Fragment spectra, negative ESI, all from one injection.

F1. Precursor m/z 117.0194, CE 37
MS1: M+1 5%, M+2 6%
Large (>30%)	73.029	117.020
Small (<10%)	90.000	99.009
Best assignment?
Likely formula C4H6O4 ([M-H]-, ion C4H5O4-). Retention time: 34.7 min.
Assigned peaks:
73.029 C3H5O2- (CO2 lost)
99.009 C4H3O3- (H2O lost)
117.020 C4H5O4- (precursor)
Chance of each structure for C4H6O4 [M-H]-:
Succinic acid, O=C(O)CCC(=O)O: 0.48
Methylmalonic acid, CC(C(=O)O)C(=O)O: 0.06
CC(O)C(=O)C(=O)O: 0.06
not listed: 0.40

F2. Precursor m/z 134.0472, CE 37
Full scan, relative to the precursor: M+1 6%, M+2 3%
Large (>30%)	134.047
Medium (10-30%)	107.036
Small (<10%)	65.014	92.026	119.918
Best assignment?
C5H5N5, seen as [M-H]-; assigned to Adenine, Nc1nc[nH]c2ncnc1-2. Retention time: 34.7 min.
Assigned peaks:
65.014 C3HN2- (C2H3N3 lost)
92.026 C4H2N3- (CH2N2 lost)
107.036 C4H3N4- (HCN lost)
134.047 C5H4N5- (precursor)
Chance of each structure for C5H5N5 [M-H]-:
Adenine, Nc1nc[nH]c2ncnc1-2: 0.94
not listed: 0.06

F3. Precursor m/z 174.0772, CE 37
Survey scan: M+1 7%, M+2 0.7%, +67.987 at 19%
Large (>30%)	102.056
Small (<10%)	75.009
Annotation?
Likely formula C7H13NO4 ([M-H]-, ion C7H12NO4-). Retention time: 34.8 min.
Assigned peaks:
75.009 C2H3O3- (C5H9NO lost)
102.056 C4H8NO2- (C3H4O2 lost)

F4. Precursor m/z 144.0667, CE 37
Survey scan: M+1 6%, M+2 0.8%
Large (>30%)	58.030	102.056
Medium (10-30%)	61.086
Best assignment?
Likely formula C6H11NO3 ([M-H]-, ion C6H10NO3-). Retention time: 34.8 min.
Assigned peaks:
58.030 C2H4NO- (C4H6O2 lost)
102.056 C4H8NO2- (C2H2O lost)
Chance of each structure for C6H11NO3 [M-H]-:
4-acetamidobutanoate, CC(=O)NCCCC(=O)O: 0.36
2-acetamidobutanoic acid, CCC(NC(C)=O)C(=O)O: 0.21
not listed: 0.43

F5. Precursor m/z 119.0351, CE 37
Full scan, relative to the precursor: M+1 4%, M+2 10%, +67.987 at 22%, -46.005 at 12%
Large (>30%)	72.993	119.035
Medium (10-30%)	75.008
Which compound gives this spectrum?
Ion formula C4H7O4-; adduct and structure open. Retention time: 35.0 min.
Assigned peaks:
72.993 C2HO3- (C2H6O lost)
75.008 C2H3O3- (C2H4O lost)
119.035 C4H7O4- (precursor)

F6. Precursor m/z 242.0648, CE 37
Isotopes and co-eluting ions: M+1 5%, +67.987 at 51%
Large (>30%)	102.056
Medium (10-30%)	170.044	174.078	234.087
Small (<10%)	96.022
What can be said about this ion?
Likely formula C7H13NO4 ([M-H+HCOONa]-, ion C8H13NNaO6-). Class: Carboxylic acids and derivatives. This ion alone may not settle the call. Retention time: 35.0 min.
Assigned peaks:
102.056 C4H8NO2- (C4H5NaO4 lost)
170.044 C5H9NNaO4- (C3H4O2 lost)
174.078 C7H12NO4- (CHNaO2 lost)

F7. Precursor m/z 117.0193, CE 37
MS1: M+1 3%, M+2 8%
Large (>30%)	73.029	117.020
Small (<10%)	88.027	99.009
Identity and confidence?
Likely formula C4H6O4 ([M-H]-, ion C4H5O4-). Retention time: 35.1 min.
Assigned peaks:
73.029 C3H5O2- (CO2 lost)
99.009 C4H3O3- (H2O lost)
117.020 C4H5O4- (precursor)
Chance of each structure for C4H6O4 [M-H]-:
Succinic acid, O=C(O)CCC(=O)O: 0.48
Methylmalonic acid, CC(C(=O)O)C(=O)O: 0.06
CC(O)C(=O)C(=O)O: 0.05
not listed: 0.41

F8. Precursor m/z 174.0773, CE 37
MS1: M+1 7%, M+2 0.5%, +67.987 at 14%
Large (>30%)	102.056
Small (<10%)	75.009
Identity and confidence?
Likely formula C7H13NO4 ([M-H]-, ion C7H12NO4-). Retention time: 35.2 min.
Assigned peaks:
75.009 C2H3O3- (C5H9NO lost)
102.056 C4H8NO2- (C3H4O2 lost)

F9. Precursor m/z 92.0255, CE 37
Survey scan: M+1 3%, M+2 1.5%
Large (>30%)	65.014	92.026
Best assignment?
Ion formula C4H2N3-; adduct and structure open. May be an in-source fragment. Retention time: 35.2 min.
Assigned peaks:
65.014 C3HN2- (HCN lost)
92.026 C4H2N3- (precursor)

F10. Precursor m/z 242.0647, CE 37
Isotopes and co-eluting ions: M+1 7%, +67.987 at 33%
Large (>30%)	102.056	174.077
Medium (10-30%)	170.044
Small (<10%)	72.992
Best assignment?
Likely formula C7H13NO4 ([M-H+HCOONa]-, ion C8H13NNaO6-). Class: Carboxylic acids and derivatives. This ion alone may not settle the call. Retention time: 35.5 min.
Assigned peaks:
72.992 C2HO3- (C6H12NNaO3 lost)
102.056 C4H8NO2- (C4H5NaO4 lost)
170.044 C5H9NNaO4- (C3H4O2 lost)
174.077 C7H12NO4- (CHNaO2 lost)

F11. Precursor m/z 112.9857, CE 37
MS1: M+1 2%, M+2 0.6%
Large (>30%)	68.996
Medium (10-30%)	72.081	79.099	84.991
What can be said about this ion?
Likely formula C2HF3O2 ([M-H]-, ion C2F3O2-). Retention time: 35.5 min.
Assigned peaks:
68.996 CF3- (CO2 lost)
84.991 CF3O- (CO lost)
Chance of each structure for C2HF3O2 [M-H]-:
Trifluoroacetic acid, O=C(O)C(F)(F)F: 0.31
2,2-difluoro-2-hydroxyacetyl fluoride, O=C(F)C(O)(F)F: 0.08
not listed: 0.61

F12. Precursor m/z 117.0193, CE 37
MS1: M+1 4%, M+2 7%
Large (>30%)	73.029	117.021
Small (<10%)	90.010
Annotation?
Likely formula C4H6O4 ([M-H]-, ion C4H5O4-). Retention time: 35.5 min.
Assigned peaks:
73.029 C3H5O2- (CO2 lost)
117.021 C4H5O4- (precursor)
Chance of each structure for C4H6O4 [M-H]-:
Succinic acid, O=C(O)CCC(=O)O: 0.39
2-(2-hydroxyoxiran-2-yl)acetic acid, O=C(O)CC1(O)CO1: 0.08
Methylmalonic acid, CC(C(=O)O)C(=O)O: 0.06
CC(O)C(=O)C(=O)O: 0.05
not listed: 0.42

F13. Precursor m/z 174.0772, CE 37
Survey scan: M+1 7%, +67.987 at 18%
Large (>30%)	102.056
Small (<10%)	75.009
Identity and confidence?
Likely formula C7H13NO4 ([M-H]-, ion C7H12NO4-). Retention time: 35.6 min.
Assigned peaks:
75.009 C2H3O3- (C5H9NO lost)
102.056 C4H8NO2- (C3H4O2 lost)

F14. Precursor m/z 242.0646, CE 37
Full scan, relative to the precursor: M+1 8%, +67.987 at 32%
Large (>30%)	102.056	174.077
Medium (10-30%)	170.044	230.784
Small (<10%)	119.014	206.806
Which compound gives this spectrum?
Likely formula C7H13NO4 ([M-H+HCOONa]-, ion C8H13NNaO6-). Class: Carboxylic acids and derivatives. This ion alone may not settle the call. Retention time: 35.9 min.
Assigned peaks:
102.056 C4H8NO2- (C4H5NaO4 lost)
170.044 C5H9NNaO4- (C3H4O2 lost)
174.077 C7H12NO4- (CHNaO2 lost)

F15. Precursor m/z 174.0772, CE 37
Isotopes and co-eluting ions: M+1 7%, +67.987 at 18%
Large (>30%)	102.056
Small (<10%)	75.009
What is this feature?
Ion formula C7H12NO4-; adduct and structure open. Class: Carboxylic acids and derivatives. Retention time: 36.0 min.
Assigned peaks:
75.009 C2H3O3- (C5H9NO lost)
102.056 C4H8NO2- (C3H4O2 lost)

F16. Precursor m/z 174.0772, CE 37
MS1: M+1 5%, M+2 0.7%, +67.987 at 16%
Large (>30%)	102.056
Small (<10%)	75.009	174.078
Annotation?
Likely formula C7H13NO4 ([M-H]-, ion C7H12NO4-). Retention time: 36.4 min.
Assigned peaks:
75.009 C2H3O3- (C5H9NO lost)
102.056 C4H8NO2- (C3H4O2 lost)
174.078 C7H12NO4- (precursor)

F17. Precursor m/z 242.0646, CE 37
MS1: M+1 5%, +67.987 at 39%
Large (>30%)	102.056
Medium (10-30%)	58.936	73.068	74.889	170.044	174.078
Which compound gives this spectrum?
Likely formula C7H13NO4 ([M-H+HCOONa]-, ion C8H13NNaO6-). Class: Carboxylic acids and derivatives. This ion alone may not settle the call. Retention time: 36.7 min.
Assigned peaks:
102.056 C4H8NO2- (C4H5NaO4 lost)
170.044 C5H9NNaO4- (C3H4O2 lost)

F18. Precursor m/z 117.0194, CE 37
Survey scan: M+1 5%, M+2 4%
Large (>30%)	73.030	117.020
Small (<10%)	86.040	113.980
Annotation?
Likely formula C4H6O4 ([M-H]-, ion C4H5O4-). Retention time: 36.8 min.
Assigned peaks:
73.030 C3H5O2- (CO2 lost)
117.020 C4H5O4- (precursor)
Chance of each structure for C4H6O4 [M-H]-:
Succinic acid, O=C(O)CCC(=O)O: 0.40
CC(O)C(=O)C(=O)O: 0.06
Methylmalonic acid, CC(C(=O)O)C(=O)O: 0.06
not listed: 0.48

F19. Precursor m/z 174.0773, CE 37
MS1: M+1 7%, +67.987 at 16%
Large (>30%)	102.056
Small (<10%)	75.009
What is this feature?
Likely formula C7H13NO4 ([M-H]-, ion C7H12NO4-). Class: Carboxylic acids and derivatives. Retention time: 36.8 min.
Assigned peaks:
75.009 C2H3O3- (C5H9NO lost)
102.056 C4H8NO2- (C3H4O2 lost)

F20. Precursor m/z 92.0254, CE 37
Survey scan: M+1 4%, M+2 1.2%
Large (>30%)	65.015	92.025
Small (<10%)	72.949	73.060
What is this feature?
Ion formula C4H2N3-; adduct and structure open. May be an in-source fragment. Retention time: 36.9 min.
Assigned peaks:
65.015 C3HN2- (HCN lost)
92.025 C4H2N3- (precursor)

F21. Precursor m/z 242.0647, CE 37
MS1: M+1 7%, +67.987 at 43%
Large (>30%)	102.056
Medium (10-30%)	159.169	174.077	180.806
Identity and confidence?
Likely formula C7H13NO4 ([M-H+HCOONa]-, ion C8H13NNaO6-). Class: Carboxylic acids and derivatives. This ion alone may not settle the call. Retention time: 37.1 min.
Assigned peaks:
102.056 C4H8NO2- (C4H5NaO4 lost)
174.077 C7H12NO4- (CHNaO2 lost)

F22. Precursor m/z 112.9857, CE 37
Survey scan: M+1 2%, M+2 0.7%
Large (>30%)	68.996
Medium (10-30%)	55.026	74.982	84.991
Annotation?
Likely formula C2HF3O2 ([M-H]-, ion C2F3O2-). Retention time: 37.1 min.
Assigned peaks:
68.996 CF3- (CO2 lost)
84.991 CF3O- (CO lost)
Chance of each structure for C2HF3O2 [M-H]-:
Trifluoroacetic acid, O=C(O)C(F)(F)F: 0.41
2,2-difluoro-2-hydroxyacetyl fluoride, O=C(F)C(O)(F)F: 0.25
not listed: 0.34

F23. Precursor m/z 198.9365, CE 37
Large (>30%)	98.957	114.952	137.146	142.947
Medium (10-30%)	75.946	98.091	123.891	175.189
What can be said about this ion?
No confident match or formula. Retention time: 37.2 min.

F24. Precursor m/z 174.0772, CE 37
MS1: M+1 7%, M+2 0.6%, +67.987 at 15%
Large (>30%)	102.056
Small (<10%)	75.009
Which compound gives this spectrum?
Likely formula C7H13NO4 ([M-H]-, ion C7H12NO4-). Class: Carboxylic acids and derivatives. Retention time: 37.2 min.
Assigned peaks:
75.009 C2H3O3- (C5H9NO lost)
102.056 C4H8NO2- (C3H4O2 lost)

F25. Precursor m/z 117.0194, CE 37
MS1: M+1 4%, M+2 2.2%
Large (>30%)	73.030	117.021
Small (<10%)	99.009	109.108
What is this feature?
Likely formula C4H6O4 ([M-H]-, ion C4H5O4-). Retention time: 37.2 min.
Assigned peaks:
73.030 C3H5O2- (CO2 lost)
99.009 C4H3O3- (H2O lost)
117.021 C4H5O4- (precursor)
Chance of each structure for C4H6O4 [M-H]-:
Succinic acid, O=C(O)CCC(=O)O: 0.48
Methylmalonic acid, CC(C(=O)O)C(=O)O: 0.06
CC(O)C(=O)C(=O)O: 0.05
not listed: 0.41

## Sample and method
Species: Mus musculus
Acquired on: Thermo Q Exactive Plus Orbitrap
Study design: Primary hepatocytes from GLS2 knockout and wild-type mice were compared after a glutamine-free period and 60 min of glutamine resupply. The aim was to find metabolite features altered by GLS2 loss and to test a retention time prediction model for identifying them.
Genotype: GLS2 knockout
Time: 60 min after glutamine
Material: primary hepatocytes
Treatment: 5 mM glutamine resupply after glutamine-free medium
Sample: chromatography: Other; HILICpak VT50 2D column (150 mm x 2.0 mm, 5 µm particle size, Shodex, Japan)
Study: GLS2KO vs WT mouse hepatocytes
